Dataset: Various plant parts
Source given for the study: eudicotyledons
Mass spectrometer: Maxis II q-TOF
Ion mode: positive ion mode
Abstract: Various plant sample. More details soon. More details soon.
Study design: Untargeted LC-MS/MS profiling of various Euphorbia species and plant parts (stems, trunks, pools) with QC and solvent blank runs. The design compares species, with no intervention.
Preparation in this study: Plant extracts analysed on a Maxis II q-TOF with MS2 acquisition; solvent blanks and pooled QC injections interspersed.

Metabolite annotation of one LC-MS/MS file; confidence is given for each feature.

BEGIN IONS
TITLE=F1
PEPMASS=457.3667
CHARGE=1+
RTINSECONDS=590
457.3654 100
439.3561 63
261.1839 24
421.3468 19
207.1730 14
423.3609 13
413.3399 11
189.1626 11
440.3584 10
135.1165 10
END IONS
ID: Ion formula C30H49O3+; adduct and structure open. Confidence 1.00.
Peaks:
- 457.3654 C30H49O3+ (precursor)
- 439.3561 C30H47O2+ (loss of H2O)
- 421.3468 C30H45O+ (loss of 2 H2O)
- 413.3399 C28H45O2+ (loss of C2H4O)
- 261.1839 C17H25O2+
- 207.1730 C14H23O+
- 189.1626 C14H21+

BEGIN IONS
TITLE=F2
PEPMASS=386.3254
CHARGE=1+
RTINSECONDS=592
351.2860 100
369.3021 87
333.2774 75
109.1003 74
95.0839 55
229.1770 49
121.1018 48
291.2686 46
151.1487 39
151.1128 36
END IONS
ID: Ion formula probably C22H44NO4+. Confidence 0.88.
Peaks:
- 369.3021 C22H41O4+ (loss of NH3)
- 351.2860 C22H39O3+ (loss of H2O + NH3)
- 333.2774 C22H37O2+ (loss of 2 H2O + NH3)
- 291.2686 C20H35O+ (loss of C2H9NO3)
- 229.1770 C13H25O3+
- 151.1487 C11H19+
- 151.1128 C10H15O+
- 109.1003 C8H13+
- 95.0839 C7H11+

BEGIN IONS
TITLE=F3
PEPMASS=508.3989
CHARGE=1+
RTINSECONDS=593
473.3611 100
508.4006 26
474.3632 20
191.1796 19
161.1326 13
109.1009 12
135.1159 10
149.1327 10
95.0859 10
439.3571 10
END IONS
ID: Ion C30H54NO5+, likely [M+NH4]+ of C30H50O5; structure open. Confidence 0.98.
Peaks:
- 508.4006 C30H54NO5+ (precursor)
- 473.3611 C30H49O4+ (loss of H2O + NH3)
- 191.1796 C14H23+
- 109.1009 C8H13+
- 95.0859 C7H11+

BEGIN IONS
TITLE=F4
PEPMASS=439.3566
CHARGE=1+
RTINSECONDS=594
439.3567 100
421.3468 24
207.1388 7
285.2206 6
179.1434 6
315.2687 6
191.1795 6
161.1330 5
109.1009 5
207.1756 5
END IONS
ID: Ion formula C30H47O2+; adduct and structure open. Confidence 1.00.
Peaks:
- 439.3567 C30H47O2+ (precursor)
- 421.3468 C30H45O+ (loss of H2O)
- 315.2687 C22H35O+
- 285.2206 C20H29O+
- 207.1756 C14H23O+
- 207.1388 C13H19O2+
- 191.1795 C14H23+
- 179.1434 C12H19O+
- 109.1009 C8H13+

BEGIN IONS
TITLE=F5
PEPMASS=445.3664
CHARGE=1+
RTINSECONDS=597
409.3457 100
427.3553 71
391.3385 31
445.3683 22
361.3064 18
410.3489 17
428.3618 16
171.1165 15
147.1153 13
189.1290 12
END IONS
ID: Ion C29H49O3+, likely [M+H]+ of C29H48O3; structure open. Confidence 0.75.
Peaks:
- 445.3683 C29H49O3+ (precursor)
- 427.3553 C29H47O2+ (loss of H2O)
- 409.3457 C29H45O+ (loss of 2 H2O)
- 391.3385 C29H43+ (loss of 3 H2O)
- 361.3064 C24H41O2+ (loss of C5H8O)
- 189.1290 C13H17O+
- 171.1165 C13H15+
